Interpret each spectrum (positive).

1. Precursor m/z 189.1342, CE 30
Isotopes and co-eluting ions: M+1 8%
70.066=37.18 [C4H8N+];74.072=45.68;115.087=11.65 [C5H11N2O+ (loss of C2H6N2O)];116.071=54.98 [C5H10NO2+ (loss of C2H7N3)];130.050=14.42;144.113=25.07 [C6H14N3O+ (loss of CH3NO)];148.004=10.09;158.092=15.01 [C6H12N3O2+ (loss of CH5N)];172.108=15.55 [C7H14N3O2+ (loss of NH3)];189.135=100.00 [precursor]
Assignment: Ion C7H17N4O2+, likely [M+H]+ of C7H16N4O2; structure open. Likely class: Carboxylic acids and derivatives. Retention 1.4 min.
Chance of each structure for C7H16N4O2 [M+H]+: Targinine, CNC(=N)NCCCC(N)C(=O)O 0.49 | other 0.51

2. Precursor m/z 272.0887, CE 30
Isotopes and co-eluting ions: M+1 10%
60.081=11.18 [C3H10N+];98.984=11.68 [H4O4P+];102.092=68.80 [C5H12NO+];130.050=8.45 [C5H8NO3+];147.076=6.15;148.004=25.17;174.112=23.06 [C8H16NO3+ (loss of H3PO4)];192.123=10.27 [C8H18NO4+ (loss of HPO3)];254.078=6.79;272.089=100.00 [precursor]
Assignment: The ion is C8H19NO7P+. Retention 1.4 min.
Chance of each structure for C8H19NO7P [M]+: C[N+](C)(C)CC(O)C(=O)C(O)COP(=O)(O)O (in silico) 0.21 | other 0.79

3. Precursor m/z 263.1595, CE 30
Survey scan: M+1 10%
60.081=14.73 [C3H10N+];84.045=6.09 [C4H6NO+];84.081=2.26 [C5H10N+];104.107=1.68 [C5H14NO+];116.071=1.66 [C5H10NO2+];147.113=2.20 [C6H15N2O2+];186.076=1.85 [C8H12NO4+ (loss of C3H11NO)];199.107=1.46 [C9H15N2O3+ (loss of C2H8O2)];204.087=2.08 [C8H14NO5+ (loss of C3H9N)];263.160=100.00 [precursor]
Assignment: Tentative composition C11H23N2O5+. Retention 1.4 min.

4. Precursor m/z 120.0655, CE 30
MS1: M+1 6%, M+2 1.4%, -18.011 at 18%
56.050=49.93 [C3H6N+ (loss of CH2O2 + H2O)];74.061=100.00 [C3H8NO+ (loss of CH2O2)];84.045=4.28 [C4H6NO+ (loss of 2 H2O)];102.055=25.90 [C4H8NO2+ (loss of H2O)];102.092=29.44;120.066=7.29 [precursor]
Assignment: Ion C4H10NO3+, likely [M+H]+ of C4H9NO3; structure open. Likely class: Carboxylic acids and derivatives. Retention 1.5 min.
Chance of each structure for C4H9NO3 [M+H]+: threonine, CC(O)C(N)C(=O)O 0.16 | other 0.84

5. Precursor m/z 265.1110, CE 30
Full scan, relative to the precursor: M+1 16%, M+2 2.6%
122.071=100.00 [C6H8N3+];144.048=23.12 [C6H10NOS+]
Assignment: The ion is C12H17N4OS+. Retention 1.5 min.

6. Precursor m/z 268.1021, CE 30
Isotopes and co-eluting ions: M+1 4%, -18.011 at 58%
88.040=19.76 [C3H6NO2+];97.029=50.68 [C5H5O2+];106.050=56.10 [C3H8NO3+];118.050=29.05 [C4H8NO3+];130.050=72.17 [C5H8NO3+];136.062=34.62 [C4H10NO4+];172.060=37.57 [C7H10NO4+ (loss of C2H8O4)];184.060=31.23 [C8H10NO4+ (loss of CH8O4)];232.081=100.00 [C9H14NO6+ (loss of 2 H2O)];250.092=66.31 [C9H16NO7+ (loss of H2O)]
Assignment: Ion C9H18NO8+, likely [M+H]+ of C9H17NO8; structure open. Retention 1.5 min.
Chance of each structure for C9H17NO8 [M+H]+: N-(1-Deoxy-1-fructosyl)serine, O=C(O)C(CO)NCC1(O)OC(CO)C(O)C1O 0.11 | other 0.89

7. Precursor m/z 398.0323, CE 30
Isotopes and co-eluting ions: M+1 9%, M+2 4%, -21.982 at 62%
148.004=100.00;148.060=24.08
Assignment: Unassigned. Retention 1.5 min.

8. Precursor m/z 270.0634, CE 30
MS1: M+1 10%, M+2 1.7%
97.029=53.66 [C5H5O2+];126.022=38.23 [C2H8NO3S+];127.039=10.61 [C6H7O3+];138.022=100.00 [C3H8NO3S+];143.058=10.27;168.032=14.47 [C4H10NO4S+];192.032=10.03 [C6H10NO4S+ (loss of C2H6O3)];204.032=31.10 [C7H10NO4S+ (loss of CH6O3)];252.053=80.86 [C8H14NO6S+ (loss of H2O)];270.064=38.60 [precursor]
Assignment: The ion is C8H16NO7S+. Likely class: Organic sulfonic acids and derivatives. Retention 1.5 min.

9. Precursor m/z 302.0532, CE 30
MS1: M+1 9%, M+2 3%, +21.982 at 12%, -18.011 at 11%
97.029=22.44 [C5H5O2+];126.022=5.05 [C2H8NO3S+];138.022=6.18 [C3H8NO3S+];168.032=6.65 [C4H10NO4S+];178.017=6.04 [C5H8NO4S+];204.032=20.40 [C7H10NO4S+ (loss of CH6O5)];266.033=100.00 [C8H12NO7S+ (loss of 2 H2O)];267.036=5.03;284.043=62.74 [C8H14NO8S+ (loss of H2O)]
Assignment: Ion C8H16NO9S+, likely [M+H]+ of C8H15NO9S; structure open. Retention 1.5 min.
Chance of each structure for C8H15NO9S [M+H]+: O=C(NCCS(=O)(=O)O)C1OC(O)C(O)C(O)C1O (in silico) 0.11 | other 0.89

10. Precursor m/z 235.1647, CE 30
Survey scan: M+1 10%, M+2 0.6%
118.086=100.00 [C5H12NO2+]
Assignment: The ion is C10H23N2O4+. Likely class: Carboxylic acids and derivatives. Retention 1.5 min.

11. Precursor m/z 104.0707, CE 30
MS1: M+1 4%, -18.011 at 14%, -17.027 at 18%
58.066=11.69;60.081=8.20 [C3H10N+ (loss of CO2)];69.034=23.00 [C4H5O+ (loss of H2O + NH3)];86.060=26.71 [C4H8NO+ (loss of H2O)];87.044=100.00 [C4H7O2+ (loss of NH3)];104.071=8.65 [precursor]
Assignment: Putatively gamma-Aminobutyric acid (C4H9NO2, [M+H]+): NCCCC(=O)O Alternative with the same formula: 3-aminoisobutanoic acid (CC(CN)C(=O)O). Retention 1.5 min.

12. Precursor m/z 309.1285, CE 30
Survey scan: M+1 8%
97.029=45.17 [C5H5O2+];130.050=95.95 [C5H8NO3+];208.060=89.36 [C10H10NO4+];225.087=100.00 [C10H13N2O4+ (loss of CH8O4)];226.014=87.99;226.071=22.88 [C10H12NO5+ (loss of CH9NO3)];238.070=27.47;256.082=27.59 [C11H14NO6+ (loss of 2 H2O + NH3)];273.108=85.21 [C11H17N2O6+ (loss of 2 H2O)];274.033=54.79
Assignment: Ion C11H21N2O8+, likely [M+H]+ of C11H20N2O8; structure open. Likely class: Carboxylic acids and derivatives. Retention 1.5 min.
Chance of each structure for C11H20N2O8 [M+H]+: NC(=O)CCC(NCC(=O)C(O)C(O)C(O)CO)C(=O)O 0.45 | NC(=O)CCC(NC(C=O)C(O)C(O)C(O)CO)C(=O)O (in silico) 0.03 | other 0.52

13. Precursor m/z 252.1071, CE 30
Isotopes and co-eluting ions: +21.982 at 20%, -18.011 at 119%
90.055=34.62 [C3H8NO2+];97.029=32.91 [C5H5O2+];102.055=33.64 [C4H8NO2+];106.050=15.60 [C3H8NO3+];143.058=13.95;170.081=13.89 [C8H12NO3+ (loss of CH6O4)];188.092=37.04 [C8H14NO4+ (loss of CH2O2 + H2O)];216.051=32.37;216.086=100.00 [C9H14NO5+ (loss of 2 H2O)];234.097=85.11 [C9H16NO6+ (loss of H2O)]
Assignment: Ion C9H18NO7+, likely [M+H]+ of C9H17NO7; structure open. Likely class: Carboxylic acids and derivatives. Retention 1.5 min.
Chance of each structure for C9H17NO7 [M+H]+: N-(1-Deoxy-1-fructosyl)alanine, CC(NCC1(O)OC(CO)C(O)C1O)C(=O)O 0.21 | N-(1-deoxy-fructopyranos-1-yl)-alanine betaine, CC(NCC1(O)OCC(O)C(O)C1O)C(=O)O 0.16 | CC(NC(C=O)C(O)C(O)C(O)CO)C(=O)O 0.14 | CC(NCC(=O)C(O)C(O)C(O)CO)C(=O)O 0.04 | other 0.45

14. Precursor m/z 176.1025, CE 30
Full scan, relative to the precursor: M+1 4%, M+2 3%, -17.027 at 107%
60.081=4.61;70.066=28.64 [C4H8N+];113.071=41.89 [C5H9N2O+ (loss of CH5NO2)];114.055=7.60 [C5H8NO2+ (loss of CH6N2O)];115.087=15.26 [C5H11N2O+ (loss of CH3NO2)];116.071=9.92 [C5H10NO2+ (*CCCC(N)C(=O)O)];159.076=100.00 [C6H11N2O3+ (loss of NH3)];160.080=4.22
Assignment: Neutral formula C6H13N3O3 ([M+H]+); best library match Citrulline, SMILES NC(=O)NCCCC(N)C(=O)O. Class: Organic acids and derivatives > Carboxylic acids and derivatives. Retention 1.5 min.

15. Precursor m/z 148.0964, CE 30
84.045=100.00 [C4H6NO+ (loss of C2H8O2)];102.055=41.21 [C4H8NO2+ (loss of C2H6O)];130.050=35.16;148.097=12.77 [precursor]
Assignment: The ion is C6H14NO3+. Retention 1.5 min.

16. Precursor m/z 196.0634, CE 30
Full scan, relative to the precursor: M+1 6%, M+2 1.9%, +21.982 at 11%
98.097=27.25 [C6H12N+ (loss of H2O4S)];116.107=49.34 [C6H14NO+ (loss of SO3)];117.110=1.97;196.064=100.00 [precursor]
Assignment: The ion is C6H14NO4S+. Retention 1.6 min.

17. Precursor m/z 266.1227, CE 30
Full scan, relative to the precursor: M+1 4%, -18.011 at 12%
74.061=11.38 [C3H8NO+];98.060=11.73 [C5H8NO+];116.071=11.75 [C5H10NO2+];120.066=42.07 [C4H10NO3+];184.060=10.92 [C8H10NO4+ (loss of C2H10O3)];202.071=20.30 [C8H12NO5+ (loss of C2H8O2)];230.066=51.95;230.101=27.59;248.076=21.00;248.113=100.00 [C10H18NO6+ (loss of H2O)]
Assignment: Ion C10H20NO7+, likely [M+H]+ of C10H19NO7; structure open. Retention 1.6 min.

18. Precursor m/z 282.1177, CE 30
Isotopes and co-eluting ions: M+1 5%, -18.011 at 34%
97.029=28.39 [C5H5O2+];102.055=24.35 [C4H8NO2+];120.066=44.92 [C4H10NO3+];120.102=62.01 [C5H14NO2+];144.065=70.46 [C6H10NO3+];151.028=23.50;186.076=43.82 [C8H12NO4+ (loss of C2H8O4)];198.076=23.58 [C9H12NO4+ (loss of CH8O4)];246.097=100.00 [C10H16NO6+ (loss of 2 H2O)];264.107=45.12 [C10H18NO7+ (loss of H2O)]
Assignment: Ion C10H20NO8+, likely [M+H]+ of C10H19NO8; structure open. Retention 1.6 min.
Chance of each structure for C10H19NO8 [M+H]+: CC(O)C(NCC1(O)OCC(O)C(O)C1O)C(=O)O 0.09 | CC(O)C(NCC(=O)C(O)C(O)C(O)CO)C(=O)O 0.06 | CC(O)C(NC(C=O)C(O)C(O)C(O)CO)C(=O)O (in silico) 0.06 | N-(1-Deoxy-1-fructosyl)threonine, CC(O)C(NCC1(O)OC(CO)C(O)C1O)C(=O)O 0.04 | other 0.75

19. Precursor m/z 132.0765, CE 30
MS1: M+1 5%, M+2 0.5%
90.055=100.00 [C3H8NO2+ (loss of CH2N2)];132.077=71.09 [precursor]
Assignment: The ion is C4H10N3O2+. Likely class: Carboxylic acids and derivatives. Retention 1.6 min.

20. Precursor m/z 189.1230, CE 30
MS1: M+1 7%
60.081=46.85 [C3H10N+];130.050=100.00 [C5H8NO3+ (loss of C3H9N)];149.023=5.21;189.123=11.72 [precursor]
Assignment: The ion is C8H17N2O3+. Retention 1.6 min.
Chance of each structure for C8H16N2O3 [M+H]+: DIBOA tetrahexose, C[N+](C)(C)C(CCC(N)=O)C(=O)[O-] 0.23 | (3-carboxy-2-formamidopropyl)-trimethylazanium, C[N+](C)(C)CC(CC(=O)[O-])NC=O 0.04 | other 0.73

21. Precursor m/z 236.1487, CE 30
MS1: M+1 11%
58.066=1.14 [C3H8N+];60.081=1.30 [C3H10N+];75.044=1.05 [C3H7O2+];87.044=1.06 [C4H7O2+];100.112=3.31 [C6H14N+];104.107=1.79 [C5H14NO+];118.086=0.84 [C5H12NO2+];120.102=6.41 [C5H14NO2+];144.102=3.35 [C7H14NO2+ (loss of C3H8O3)];236.149=100.00 [precursor]
Assignment: The ion is C10H22NO5+. Retention 1.6 min.

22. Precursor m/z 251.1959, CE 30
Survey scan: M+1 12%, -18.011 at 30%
102.092=5.23 [C5H12NO+];120.102=100.00 [C5H14NO2+]
Assignment: Tentative composition C11H27N2O4+. Another ion of the same compound would help confirm this. Retention 1.6 min.

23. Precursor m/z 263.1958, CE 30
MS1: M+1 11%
132.077=8.50;132.102=100.00 [C6H14NO2+]
Assignment: The ion is C12H27N2O4+. Retention 1.6 min.

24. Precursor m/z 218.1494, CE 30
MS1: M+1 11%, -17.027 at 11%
60.081=14.12 [C3H10N+];98.060=15.84;102.092=17.99;114.055=7.29 [C5H8NO2+];116.071=5.54 [C5H10NO2+];159.076=6.72 [C6H11N2O3+ (loss of C3H9N)];201.123=100.00 [C9H17N2O3+ (loss of NH3)];202.127=5.46;218.150=18.27 [precursor]
Assignment: [M]+ of C9H20N3O3. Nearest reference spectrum 1-carboxy-1-(trimethyl-l4-azaneyl)-4-ureidobutan-1-ylium, C[N+](C)(C)C(CCCNC(N)=O)C(=O)O; the fit is partial, so an isomer is as likely. Retention 1.6 min.

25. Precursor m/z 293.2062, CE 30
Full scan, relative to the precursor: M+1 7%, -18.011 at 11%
60.082=12.59 [C3H10N+];85.040=5.50 [C3H5N2O+];102.092=16.00 [C5H12NO+];120.102=39.53 [C5H14NO2+];121.029=4.71 [C7H5O2+];132.102=41.63 [C6H14NO2+];134.117=59.47 [C6H16NO2+];146.027=6.44;162.112=100.00 [C7H16NO3+];192.123=41.04 [C8H18NO4+]
Assignment: Level 4: C13H28N2O5 | [M+H]+. Retention 1.7 min.

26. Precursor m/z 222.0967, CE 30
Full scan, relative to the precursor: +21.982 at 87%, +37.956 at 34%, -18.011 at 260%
84.045=16.44 [C4H6NO+];104.107=24.74 [C5H14NO+];126.055=58.64 [C6H8NO2+ (loss of C2H8O4)];138.055=100.00 [C7H8NO2+ (loss of CH8O4)];144.065=36.79 [C6H10NO3+ (loss of C2H6O3)];149.023=51.90;168.065=21.84 [C8H10NO3+ (loss of 3 H2O)];179.048=8.58;186.076=19.53 [C8H12NO4+ (loss of 2 H2O)];204.087=13.33 [C8H14NO5+ (loss of H2O)]
Assignment: Ion C8H16NO6+, likely [M+H]+ of C8H15NO6; structure open. Likely class: Organooxygen compounds. Retention 1.7 min.

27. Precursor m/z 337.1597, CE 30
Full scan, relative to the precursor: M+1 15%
70.066=20.56 [C4H8N+];116.071=100.00 [C5H10NO2+];120.102=9.21 [C5H14NO2+]
Assignment: Tentative composition C13H25N2O8+. Retention 1.7 min.
Chance of each structure for C13H24N2O8 [M+H]+: CC(=O)NC1C(O)OC(CO)C(O)C1OC(C)CNCC(=O)O 0.43 | other 0.57

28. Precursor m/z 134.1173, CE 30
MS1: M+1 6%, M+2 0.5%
102.092=75.10 [C5H12NO+ (loss of CH4O)];134.117=100.00 [precursor]
Assignment: The ion is C6H16NO2+. Retention 1.7 min.

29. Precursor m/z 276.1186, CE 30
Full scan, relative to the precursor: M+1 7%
84.045=26.15 [C4H6NO+];84.081=8.31 [C5H10N+];86.060=9.11 [C4H8NO+];101.071=10.21 [C4H9N2O+];102.092=6.42 [C5H12NO+];130.050=100.00 [C5H8NO3+];134.117=22.25 [C6H16NO2+];147.076=45.78 [C5H11N2O3+];173.092=7.04 [C7H13N2O3+];189.087=30.57 [C7H13N2O4+ (loss of C3H5NO2)]
Assignment: The ion is C10H18N3O6+. Likely class: Carboxylic acids and derivatives. Retention 1.7 min.

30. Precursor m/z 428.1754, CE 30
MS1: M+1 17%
74.061=20.52 [C3H8NO+];75.045=31.74 [C3H7O2+];85.029=62.01 [C4H5O2+];97.029=14.70 [C5H5O2+];120.066=100.00 [C4H10NO3+];127.039=18.84 [C6H7O3+];130.050=16.35 [C5H8NO3+];136.062=79.98 [C4H10NO4+];145.049=25.85 [C6H9O4+];177.033=18.32
Assignment: Ion C16H30NO12+, likely [M+H]+ of C16H29NO12; structure open. Likely class: Organooxygen compounds. Retention 1.7 min.
Chance of each structure for C16H29NO12 [M+H]+: CC(OC1OC(C)C(O)C(OC2OC(CO)C(O)C(O)C2O)C1O)C(N)C(=O)O 0.06 | CC(OC1OC(C)C(O)C(O)C1OC1OC(CO)C(O)C(O)C1O)C(N)C(=O)O (in silico) 0.05 | other 0.89

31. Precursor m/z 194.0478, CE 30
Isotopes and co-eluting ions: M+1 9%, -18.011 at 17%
90.055=7.51 [C3H8NO2+];94.065=7.23 [C6H8N+ (loss of H4O4S)];100.022=37.33 [C4H6NS+ (loss of C2H6O4)];112.022=14.27 [C5H6NS+ (loss of CH6O4)];130.032=17.86 [C5H8NOS+ (loss of CH2O2 + H2O)];146.027=100.00 [C5H8NO2S+ (loss of CH4O2)];148.042=10.54 [C5H10NO2S+ (loss of CH2O2)];158.027=62.55 [C6H8NO2S+ (loss of 2 H2O)];176.037=10.70 [C6H10NO3S+ (loss of H2O)];194.049=18.40 [precursor]
Assignment: Ion C6H12NO4S+, likely [M+H]+ of C6H11NO4S; structure open. Retention 1.7 min.
Chance of each structure for C6H11NO4S [M+H]+: 2-(1,2-dihydroxyethyl)-1,3-thiazolidine-4-carboxylic acid, O=C(O)C1CSC(C(O)CO)N1 0.11 | other 0.89

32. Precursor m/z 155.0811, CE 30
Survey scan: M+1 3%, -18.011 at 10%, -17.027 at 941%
109.076=3.74 [C6H9N2+ (loss of CH2O2)];110.072=0.95;110.084=2.62;111.092=1.08 [C6H11N2+ (loss of CO2)];113.964=0.72;131.974=0.80;137.071=0.88 [C7H9N2O+ (loss of H2O)];155.081=100.00 [precursor]
Assignment: The ion is C7H11N2O2+. Retention 1.7 min.

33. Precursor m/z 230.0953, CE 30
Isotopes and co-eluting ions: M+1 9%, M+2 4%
60.081=34.79 [C3H10N+];127.032=100.00 [C5H7N2S+];186.106=58.45 [C8H16N3S+ (loss of CO2)];230.095=12.16 [precursor]
Assignment: The ion is C9H16N3O2S+. Retention 1.7 min.

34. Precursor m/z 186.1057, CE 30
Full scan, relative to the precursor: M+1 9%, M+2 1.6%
60.081=13.34 [C3H10N+];127.032=33.79 [C5H7N2S+ (loss of C3H9N)];186.106=100.00 [precursor]
Assignment: The ion is C8H16N3S+. May be an in-source fragment. Retention 1.7 min.

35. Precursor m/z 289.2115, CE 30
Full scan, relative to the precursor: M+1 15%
146.117=100.00 [C7H16NO2+];147.121=4.66
Assignment: The ion is C14H29N2O4+. Likely class: Carboxylic acids and derivatives. Retention 1.7 min.

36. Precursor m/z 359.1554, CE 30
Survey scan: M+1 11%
86.060=40.67 [C4H8NO+];143.081=100.00 [C6H11N2O2+];144.085=4.40;171.076=50.78 [C7H11N2O3+];189.087=30.37 [C7H13N2O4+];302.134=9.79 [C12H20N3O6+ (loss of C2H3NO)]
Assignment: Ion C14H23N4O7+, likely [M+H]+ of C14H22N4O7; structure open. Likely class: Carboxylic acids and derivatives. Retention 1.7 min.
Chance of each structure for C14H22N4O7 [M+H]+: NCC(=O)N1CC(O)CC1C(=O)N1CC(O)CC1C(=O)NCC(=O)O (in silico) 0.17 | other 0.83

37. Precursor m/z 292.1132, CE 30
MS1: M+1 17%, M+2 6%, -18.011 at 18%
60.045=22.34 [C2H6NO+];120.066=51.03 [C4H10NO3+];130.050=36.50 [C5H8NO3+];145.061=32.91 [C5H9N2O3+];146.117=100.00 [C7H16NO2+];159.076=63.09 [C6H11N2O3+];175.071=90.62 [C6H11N2O4+];177.087=39.33 [C6H13N2O4+];256.089=37.87;274.091=39.04
Assignment: Ion C10H18N3O7+, likely [M+H]+ of C10H17N3O7; structure open. Likely class: Polypeptides. Retention 1.8 min.

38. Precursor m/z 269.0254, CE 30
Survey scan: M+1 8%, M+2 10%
74.006=42.60 [C2H4NS+];117.996=5.33 [C3H4NO2S+];120.011=51.03 [C3H6NO2S+];122.027=6.48 [C3H8NO2S+];148.006=100.00 [C4H6NO3S+];151.983=7.91 [C3H6NO2S2+];161.968=5.65 [C4H4NO2S2+];177.999=14.65 [C5H8NO2S2+ (loss of C2H5NO3)];179.978=8.64 [C4H6NO3S2+ (loss of C3H7NO2)];223.020=11.52 [C6H11N2O3S2+ (loss of CH2O2)]
Assignment: The ion is C7H13N2O5S2+. Likely class: Carboxylic acids and derivatives. Retention 1.8 min.

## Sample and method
Source: Mus musculus
Instrument: Thermo Q Exactive Orbitrap
Sample metadata: strain: C57BL/6; time: day 21 after surgery; treatment: unilateral ischemia-reperfusion (UIR); method: positive mode; material: kidney; surgery: UIR
Project: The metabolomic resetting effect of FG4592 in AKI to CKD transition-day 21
